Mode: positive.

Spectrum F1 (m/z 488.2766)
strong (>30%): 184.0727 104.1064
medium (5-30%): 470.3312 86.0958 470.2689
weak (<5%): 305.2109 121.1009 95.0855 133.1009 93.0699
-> [M+H]+ of LPC 16:4, C24H42NO7P (rule-based lipid annotation). Retention time: 7.9 min.
Fragment ions: 86.0958: C5H12N+; 104.1064: C5H14NO+; 184.0727: C5H15NO4P+

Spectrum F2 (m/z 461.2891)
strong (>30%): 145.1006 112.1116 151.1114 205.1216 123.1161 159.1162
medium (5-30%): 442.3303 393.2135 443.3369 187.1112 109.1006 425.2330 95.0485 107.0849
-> Composition C27H41O6+; not identified further. Retention time: 9.5 min.
Fragment ions: 95.0485: C6H7O+; 107.0849: C8H11+; 109.1006: C8H13+; 123.1161: C9H15+; 145.1006: C11H13+; 151.1114: C10H15O+; 159.1162: C12H15+; 187.1112: C13H15O+; 205.1216: C13H17O2+

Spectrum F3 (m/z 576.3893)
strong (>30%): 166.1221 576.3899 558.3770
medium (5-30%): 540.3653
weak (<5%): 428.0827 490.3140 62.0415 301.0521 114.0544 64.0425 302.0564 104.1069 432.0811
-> Ion formula probably C33H54NO7+. Retention time: 6.1 min.
Fragment ions: 166.1221: C10H16NO+; 540.3653: C33H50NO5+ (loss of 2 H2O); 558.3770: C33H52NO6+ (loss of H2O); 576.3899: C33H54NO7+ precursor

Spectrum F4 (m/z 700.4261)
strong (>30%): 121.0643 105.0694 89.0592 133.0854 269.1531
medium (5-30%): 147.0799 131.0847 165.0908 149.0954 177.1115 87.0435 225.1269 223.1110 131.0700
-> Likely formula C36H58O12 ([M+NH4]+, ion C36H62NO12+). Retention time: 8.8 min.
Fragment ions: 87.0435: C4H7O2+; 89.0592: C4H9O2+; 105.0694: C8H9+; 121.0643: C8H9O+; 131.0700: C6H11O3+; 131.0847: C10H11+; 133.0854: C6H13O3+; 147.0799: C10H11O+; 149.0954: C10H13O+; 165.0908: C10H13O2+; 177.1115: C8H17O4+; 223.1110: C16H15O+; 225.1269: C16H17O+; 269.1531: C18H21O2+

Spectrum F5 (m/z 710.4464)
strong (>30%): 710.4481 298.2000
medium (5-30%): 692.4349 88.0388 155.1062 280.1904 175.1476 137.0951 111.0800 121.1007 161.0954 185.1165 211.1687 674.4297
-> Ion formula probably C38H64NO11+. Retention time: 8.1 min.
Fragment ions: 88.0388: C3H6NO2+; 111.0800: C7H11O+; 121.1007: C9H13+; 137.0951: C9H13O+; 155.1062: C9H15O2+; 161.0954: C11H13O+; 175.1476: C13H19+; 185.1165: C10H17O3+; 211.1687: C13H23O2+; 280.1904: C16H26NO3+; 298.2000: C16H28NO4+; 692.4349: C38H62NO10+ (loss of H2O); 710.4481: C38H64NO11+ precursor

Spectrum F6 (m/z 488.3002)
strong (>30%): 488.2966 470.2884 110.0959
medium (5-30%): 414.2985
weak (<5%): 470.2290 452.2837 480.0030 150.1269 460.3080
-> Composition C28H42NO6+; not identified further. Retention time: 7.0 min.
Fragment ions: 110.0959: C7H12N+; 414.2985: C26H40NO3+ (loss of C2H2O3); 470.2884: C28H40NO5+ (loss of H2O); 488.2966: C28H42NO6+ precursor

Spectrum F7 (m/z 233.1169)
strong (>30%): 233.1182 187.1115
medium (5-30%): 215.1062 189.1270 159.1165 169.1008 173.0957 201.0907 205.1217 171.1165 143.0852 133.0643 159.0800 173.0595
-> Composition C14H17O3+; not identified further. Retention time: 7.7 min.
Fragment ions: 133.0643: C9H9O+ (loss of C5H8O2); 143.0852: C11H11+ (loss of C3H6O3); 159.0800: C11H11O+ (loss of C3H6O2); 159.1165: C12H15+ (loss of C2H2O3); 169.1008: C13H13+ (loss of CH2O2 + H2O); 171.1165: C13H15+ (loss of CH2O3); 173.0595: C11H9O2+ (loss of C3H8O); 173.0957: C12H13O+ (loss of C2H4O2); 187.1115: C13H15O+ (loss of CH2O2); 189.1270: C13H17O+ (loss of CO2); 201.0907: C13H13O2+ (loss of CH4O); 205.1217: C13H17O2+ (loss of CO); 215.1062: C14H15O2+ (loss of H2O); 233.1182: C14H17O3+ precursor

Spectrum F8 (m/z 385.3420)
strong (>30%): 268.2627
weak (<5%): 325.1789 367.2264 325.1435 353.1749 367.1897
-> Composition C22H45N2O3+; not identified further. Retention time: 8.7 min.
Fragment ions: 268.2627: C17H34NO+ (loss of C5H11NO2)
Chance of each structure for C22H45N2O3 [M]+: CCCCCCCCCCCCCC(=O)NCCC[N+](C)(C)CC(=O)OC (10%); not listed (90%)

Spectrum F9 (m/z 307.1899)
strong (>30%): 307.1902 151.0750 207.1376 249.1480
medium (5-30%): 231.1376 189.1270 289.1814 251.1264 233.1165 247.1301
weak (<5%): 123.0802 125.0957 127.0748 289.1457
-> Composition C18H27O4+; not identified further. Retention time: 6.5 min.
Fragment ions: 123.0802: C8H11O+ (loss of C10H16O3); 125.0957: C8H13O+ (loss of C10H14O3); 127.0748: C7H11O2+ (loss of C11H16O2); 151.0750: C9H11O2+ (loss of C9H16O2); 189.1270: C13H17O+ (loss of C5H10O3); 207.1376: C13H19O2+ (loss of C5H8O2); 231.1376: C15H19O2+ (loss of C3H8O2); 233.1165: C14H17O3+ (loss of C4H10O); 249.1480: C15H21O3+ (loss of C3H6O); 251.1264: C14H19O4+ (loss of C4H8); 307.1902: C18H27O4+ precursor

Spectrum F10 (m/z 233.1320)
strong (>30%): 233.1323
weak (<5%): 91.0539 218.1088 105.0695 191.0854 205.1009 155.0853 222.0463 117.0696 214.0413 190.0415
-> Composition C18H17+; not identified further. Retention time: 6.5 min.
Fragment ions: 91.0539: C7H7+ (loss of C11H10); 105.0695: C8H9+ (loss of C10H8); 117.0696: C9H9+ (loss of C9H8); 155.0853: C12H11+ (loss of C6H6); 191.0854: C15H11+ (loss of C3H6); 205.1009: C16H13+ (loss of C2H4); 218.1088: C17H14+•; 233.1323: C18H17+ precursor
Chance of each structure: C=CC=C1c2ccccc2CCc2ccccc21 as [M+H]+ (11%); OCCC=C1c2ccccc2CCc2ccccc21 as [M+H-H2O]+ (3%); not listed (86%)

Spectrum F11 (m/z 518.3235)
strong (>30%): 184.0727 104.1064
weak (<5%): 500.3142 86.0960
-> [M+H]+ of LPC 18:3, C26H48NO7P (rule-based lipid annotation). Retention time: 8.8 min.
Fragment ions: 104.1064: C5H14NO+; 184.0727: C5H15NO4P+

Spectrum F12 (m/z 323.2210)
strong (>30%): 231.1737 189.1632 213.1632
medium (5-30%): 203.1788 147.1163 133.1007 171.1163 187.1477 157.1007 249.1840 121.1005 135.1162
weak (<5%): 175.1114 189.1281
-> Composition C19H31O4+; not identified further. Retention time: 8.4 min.
Fragment ions: 121.1005: C9H13+; 133.1007: C10H13+ (loss of C9H18O4); 135.1162: C10H15+ (loss of C9H16O4); 147.1163: C11H15+ (loss of C8H16O4); 157.1007: C12H13+ (loss of C7H18O4); 171.1163: C13H15+ (loss of C6H16O4); 175.1114: C12H15O+ (loss of C7H16O3); 187.1477: C14H19+ (loss of C5H12O4); 189.1632: C14H21+ (loss of C5H10O4); 203.1788: C15H23+ (loss of C4H8O4); 213.1632: C16H21+ (loss of C3H10O4); 231.1737: C16H23O+ (loss of C3H8O3); 249.1840: C16H25O2+ (loss of C3H6O2)

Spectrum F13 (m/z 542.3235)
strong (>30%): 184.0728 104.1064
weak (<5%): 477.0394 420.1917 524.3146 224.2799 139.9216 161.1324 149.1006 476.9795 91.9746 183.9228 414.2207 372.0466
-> [M+H]+ of LPC 20:5, C28H48NO7P (rule-based lipid annotation). Retention time: 8.8 min.
Fragment ions: 104.1064: C5H14NO+; 184.0728: C5H15NO4P+

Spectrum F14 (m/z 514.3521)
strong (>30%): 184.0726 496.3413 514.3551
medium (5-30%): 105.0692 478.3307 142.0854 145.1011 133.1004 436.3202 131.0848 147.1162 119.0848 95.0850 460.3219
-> Level 4: C31H48NO5+. Retention time: 8.2 min.
Fragment ions: 95.0850: C7H11+; 105.0692: C8H9+; 119.0848: C9H11+; 131.0848: C10H11+; 133.1004: C10H13+; 142.0854: C7H12NO2+; 145.1011: C11H13+; 147.1162: C11H15+; 184.0726: C9H12O4+•; 436.3202: C29H42NO2+ (loss of C2H6O3); 478.3307: C31H44NO3+ (loss of 2 H2O); 496.3413: C31H46NO4+ (loss of H2O); 514.3551: C31H48NO5+ precursor

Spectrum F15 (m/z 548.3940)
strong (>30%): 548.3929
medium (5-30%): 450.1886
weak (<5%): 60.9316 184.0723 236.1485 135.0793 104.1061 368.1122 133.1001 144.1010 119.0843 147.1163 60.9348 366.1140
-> Lipid: LDGTS 22:5 (C32H53NO6, [M+H]+). Retention time: 9.4 min.
Fragment ions: 119.0843: C9H11+; 133.1001: C10H13+; 135.0793: C9H11O+; 144.1010: C7H14NO2+; 147.1163: C11H15+; 236.1485: C10H22NO5+; 548.3929: C32H54NO6+ precursor

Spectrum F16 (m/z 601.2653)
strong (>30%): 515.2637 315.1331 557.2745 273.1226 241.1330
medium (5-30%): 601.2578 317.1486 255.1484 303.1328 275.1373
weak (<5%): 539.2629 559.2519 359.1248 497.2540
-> Likely formula C33H36N4O7 ([M+H]+, ion C33H37N4O7+). Likely class: Tetrapyrroles and derivatives. Retention time: 7.3 min.
Fragment ions: 241.1330: C15H17N2O+; 255.1484: C16H19N2O+; 273.1226: C15H17N2O3+; 275.1373: C15H19N2O3+; 303.1328: C16H19N2O4+; 315.1331: C17H19N2O4+; 317.1486: C17H21N2O4+; 515.2637: C30H35N4O4+ (loss of C3H2O3); 539.2629: C32H35N4O4+ (loss of CH2O3); 557.2745: C32H37N4O5+ (loss of CO2); 559.2519: C31H35N4O6+ (loss of C2H2O); 601.2578: C33H37N4O7+ precursor

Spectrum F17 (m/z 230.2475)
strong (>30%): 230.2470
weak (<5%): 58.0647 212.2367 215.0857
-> Likely formula C14H31NO ([M+H]+, ion C14H32NO+). Retention time: 8.2 min.
Fragment ions: 58.0647: C3H8N+ (loss of C11H24O); 212.2367: C14H30N+ (loss of H2O); 230.2470: C14H32NO+ precursor
Chance of each structure for C14H31NO [M+H]+: 12-(dimethylamino)dodecan-6-ol, CCCCCC(O)CCCCCCN(C)C (8%); CCCCCCCCC(CN(C)C)C(C)O (in silico) (5%); 1-(dimethylamino)dodecan-3-ol, CCCCCCCCCC(O)CCN(C)C (4%); 1-(dimethylamino)dodecan-2-ol, CCCCCCCCCCC(O)CN(C)C (3%); not listed (80%)

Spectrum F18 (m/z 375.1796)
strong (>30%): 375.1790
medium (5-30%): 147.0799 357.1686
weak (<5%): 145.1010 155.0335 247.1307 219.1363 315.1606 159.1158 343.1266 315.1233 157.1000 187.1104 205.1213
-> Likely formula C21H26O6 ([M+H]+, ion C21H27O6+). Retention time: 6.4 min.
Fragment ions: 145.1010: C11H13+; 147.0799: C10H11O+; 155.0335: C7H7O4+; 157.1000: C12H13+; 159.1158: C12H15+; 187.1104: C13H15O+ (loss of C8H12O5); 205.1213: C13H17O2+ (loss of C8H10O4); 219.1363: C14H19O2+ (loss of C7H8O4); 357.1686: C21H25O5+ (loss of H2O); 375.1790: C21H27O6+ precursor

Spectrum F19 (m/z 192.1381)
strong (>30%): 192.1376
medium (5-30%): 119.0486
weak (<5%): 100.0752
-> Composition C12H18NO+; not identified further. Likely class: Benzene and substituted derivatives. Retention time: 7.1 min.
Fragment ions: 100.0752: C5H10NO+ (loss of C7H8); 119.0486: C8H7O+ (loss of C4H11N); 192.1376: C12H18NO+ precursor

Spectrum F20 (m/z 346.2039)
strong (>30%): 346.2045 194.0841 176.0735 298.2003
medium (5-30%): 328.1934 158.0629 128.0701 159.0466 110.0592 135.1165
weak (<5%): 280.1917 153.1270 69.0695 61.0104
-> Ion formula probably C17H32NO4S+. Retention time: 7.3 min.
Fragment ions: 110.0592: C6H8NO+; 128.0701: C6H10NO2+; 135.1165: C10H15+; 158.0629: C7H12NOS+ (loss of C10H20O3); 159.0466: C7H11O2S+ (loss of C10H21NO2); 176.0735: C7H14NO2S+ (loss of C10H18O2); 194.0841: C7H16NO3S+ (loss of C10H16O); 298.2003: C16H28NO4+ (loss of CH4S); 328.1934: C17H30NO3S+ (loss of H2O); 346.2045: C17H32NO4S+ precursor

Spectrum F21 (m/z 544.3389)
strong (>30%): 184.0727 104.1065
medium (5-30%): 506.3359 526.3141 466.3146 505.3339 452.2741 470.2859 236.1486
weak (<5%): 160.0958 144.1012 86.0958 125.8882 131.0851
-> [M+H]+ of LPC 20:4, C28H50NO7P (rule-based lipid annotation). Retention time: 9.2 min.
Fragment ions: 86.0958: C5H12N+; 104.1065: C5H14NO+; 144.1012: C7H14NO2+; 160.0958: C7H14NO3+; 184.0727: C5H15NO4P+; 452.2741: C21H43NO7P+ (loss of C7H8)

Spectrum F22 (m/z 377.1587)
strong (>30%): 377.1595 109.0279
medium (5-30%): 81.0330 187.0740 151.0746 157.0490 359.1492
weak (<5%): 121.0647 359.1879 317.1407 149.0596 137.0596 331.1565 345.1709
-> Composition C20H25O7+; not identified further. Retention time: 6.8 min.
Fragment ions: 81.0330: C5H5O+; 109.0279: C6H5O2+; 121.0647: C8H9O+; 137.0596: C8H9O2+; 149.0596: C9H9O2+; 151.0746: C9H11O2+; 157.0490: C7H9O4+; 187.0740: C12H11O2+ (loss of C8H14O5); 377.1595: C20H25O7+ precursor

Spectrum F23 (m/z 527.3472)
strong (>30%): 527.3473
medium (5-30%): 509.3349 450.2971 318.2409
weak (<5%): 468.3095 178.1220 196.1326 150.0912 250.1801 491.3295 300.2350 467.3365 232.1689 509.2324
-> Composition C31H47N2O5+; not identified further. Retention time: 6.2 min.
Fragment ions: 150.0912: C9H12NO+; 178.1220: C11H16NO+; 196.1326: C11H18NO2+; 232.1689: C15H22NO+; 318.2409: C20H32NO2+; 468.3095: C29H42NO4+ (loss of C2H5NO); 509.3349: C31H45N2O4+ (loss of H2O); 527.3473: C31H47N2O5+ precursor

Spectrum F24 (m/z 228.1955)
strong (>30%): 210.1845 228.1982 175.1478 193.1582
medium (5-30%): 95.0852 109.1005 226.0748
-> Likely formula C13H25NO2 ([M+H]+, ion C13H26NO2+). Retention time: 8.4 min.
Fragment ions: 95.0852: C7H11+ (loss of C6H15NO2); 109.1005: C8H13+ (loss of C5H13NO2); 175.1478: C13H19+ (loss of 2 H2O + NH3); 193.1582: C13H21O+ (loss of H2O + NH3); 210.1845: C13H24NO+ (loss of H2O)
Chance of each structure for C13H25NO2 [M+H]+: 13-aminotridec-8-enoic acid, NCCCCC=CCCCCCCC(=O)O (45%); not listed (55%)

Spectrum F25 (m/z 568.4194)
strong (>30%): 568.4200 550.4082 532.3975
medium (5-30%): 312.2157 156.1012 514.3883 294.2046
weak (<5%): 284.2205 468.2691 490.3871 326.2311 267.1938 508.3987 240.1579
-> Ion formula probably C32H58NO7+. Retention time: 8.1 min.
Fragment ions: 156.1012: C8H14NO2+; 284.2205: C16H30NO3+; 294.2046: C17H28NO3+; 312.2157: C17H30NO4+; 326.2311: C18H32NO4+; 490.3871: C30H52NO4+ (loss of C2H6O3); 514.3883: C32H52NO4+ (loss of 3 H2O); 532.3975: C32H54NO5+ (loss of 2 H2O); 550.4082: C32H56NO6+ (loss of H2O); 568.4200: C32H58NO7+ precursor

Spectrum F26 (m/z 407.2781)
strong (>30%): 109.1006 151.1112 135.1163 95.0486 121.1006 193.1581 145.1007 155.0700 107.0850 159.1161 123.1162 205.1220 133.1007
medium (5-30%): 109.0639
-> Composition C24H39O5+; not identified further. Retention time: 9.4 min.
Fragment ions: 95.0486: C6H7O+; 107.0850: C8H11+; 109.0639: C7H9O+; 109.1006: C8H13+; 121.1006: C9H13+; 123.1162: C9H15+; 133.1007: C10H13+; 135.1163: C10H15+; 145.1007: C11H13+; 151.1112: C10H15O+; 155.0700: C8H11O3+; 159.1161: C12H15+; 193.1581: C13H21O+; 205.1220: C13H17O2+

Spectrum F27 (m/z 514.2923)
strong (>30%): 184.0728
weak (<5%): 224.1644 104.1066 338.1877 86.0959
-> lysophosphatidylcholine; LPC 18:5; C26H44NO7P; [M+H]+. Retention time: 8.3 min.
Fragment ions: 184.0728: C5H15NO4P+; 224.1644: C13H22NO2+

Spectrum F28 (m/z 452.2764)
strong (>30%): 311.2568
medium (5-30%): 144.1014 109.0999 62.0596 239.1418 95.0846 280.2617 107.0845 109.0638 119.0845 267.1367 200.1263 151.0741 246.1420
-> Fragments are those of a lysophosphatidylethanolamine. Mass fits LPE 16:1, C21H42NO7P, as [M+H]+. Retention time: 8.9 min.
Fragment ions: 62.0596: C2H8NO+; 95.0846: C7H11+; 107.0845: C8H11+; 109.0638: C7H9O+; 109.0999: C8H13+; 119.0845: C9H11+; 144.1014: C7H14NO2+; 151.0741: C9H11O2+; 239.1418: C17H19O+; 280.2617: C18H34NO+ (loss of C3H9O6P); 311.2568: C19H35O3+ (loss of C2H8NO4P)

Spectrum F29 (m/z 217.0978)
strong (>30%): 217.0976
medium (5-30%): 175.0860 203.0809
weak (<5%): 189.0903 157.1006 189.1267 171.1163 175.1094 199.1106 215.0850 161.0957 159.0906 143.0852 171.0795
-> Likely formula C12H12N2O2 ([M+H]+, ion C12H13N2O2+). Likely class: Diazanaphthalenes. Retention time: 6.7 min.
Fragment ions: 175.0860: C10H11N2O+ (loss of C2H2O); 203.0809: C11H11N2O2+ (loss of CH2); 217.0976: C12H13N2O2+ precursor

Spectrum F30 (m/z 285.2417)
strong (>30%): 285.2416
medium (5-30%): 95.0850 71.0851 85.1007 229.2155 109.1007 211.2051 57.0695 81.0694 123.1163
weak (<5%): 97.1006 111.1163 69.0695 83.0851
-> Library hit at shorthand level: MG 14:0 | C17H34O4 | [M+H-H2O]+. Branching and the place of the chain on the backbone are not determined. Compound class: monoacylglycerol. Retention time: 9.2 min.
Fragment ions: 57.0695: C4H9+; 69.0695: C5H9+; 71.0851: C5H11+; 81.0694: C6H9+; 83.0851: C6H11+; 85.1007: C6H13+; 95.0850: C7H11+ (loss of C10H22O3); 97.1006: C7H13+ (loss of C10H20O3); 109.1007: C8H13+ (loss of C9H20O3); 111.1163: C8H15+ (loss of C9H18O3); 123.1163: C9H15+ (loss of C8H18O3); 211.2051: C14H27O+ (loss of C3H6O2); 229.2155: C14H29O2+ (loss of C3H4O); 285.2416: C17H33O3+ precursor

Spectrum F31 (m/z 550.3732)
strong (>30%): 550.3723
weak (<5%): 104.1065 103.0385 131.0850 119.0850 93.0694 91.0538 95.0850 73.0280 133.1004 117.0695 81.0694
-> Precursor ion composition C31H52NO7+; no structure assigned. Retention time: 9.0 min.
Fragment ions: 73.0280: C3H5O2+; 81.0694: C6H9+; 91.0538: C7H7+; 93.0694: C7H9+; 95.0850: C7H11+; 103.0385: C4H7O3+; 104.1065: C5H14NO+; 117.0695: C9H9+; 119.0850: C9H11+; 131.0850: C10H11+; 133.1004: C10H13+; 550.3723: C31H52NO7+ precursor

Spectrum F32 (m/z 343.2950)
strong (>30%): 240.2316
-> Composition C19H39N2O3+; not identified further. Likely class: Carboxylic acids and derivatives. Retention time: 7.6 min.
Fragment ions: 240.2316: C15H30NO+ (loss of C4H9NO2)

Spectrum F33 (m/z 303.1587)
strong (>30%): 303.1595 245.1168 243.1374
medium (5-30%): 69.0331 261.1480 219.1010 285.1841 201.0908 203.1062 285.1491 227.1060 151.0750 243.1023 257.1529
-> Composition C18H23O4+; not identified further. Retention time: 7.9 min.
Fragment ions: 69.0331: C4H5O+; 151.0750: C9H11O2+ (loss of C9H12O2); 201.0908: C13H13O2+ (loss of C5H10O2); 203.1062: C13H15O2+ (loss of C5H8O2); 219.1010: C13H15O3+ (loss of C5H8O); 227.1060: C15H15O2+ (loss of C3H8O2); 243.1374: C16H19O2+ (loss of C2H4O2); 245.1168: C15H17O3+ (loss of C3H6O); 257.1529: C17H21O2+ (loss of CH2O2); 261.1480: C16H21O3+ (loss of C2H2O); 303.1595: C18H23O4+ precursor

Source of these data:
Source given for the study: environmental samples
Instrument: LTQ Orbitrap Elite
Preparation in this study: Seawater dissolved organic matter extracted by PPL solid-phase extraction; DDA LC-MS/MS in positive mode on an LTQ Orbitrap Elite.
Sample: material: seawater dissolved organic matter; setting: coastal pier, diel sampling; extract: PPL solid-phase extraction; method: positive mode DDA LC-MS/MS, LTQ Orbitrap Elite
Dataset: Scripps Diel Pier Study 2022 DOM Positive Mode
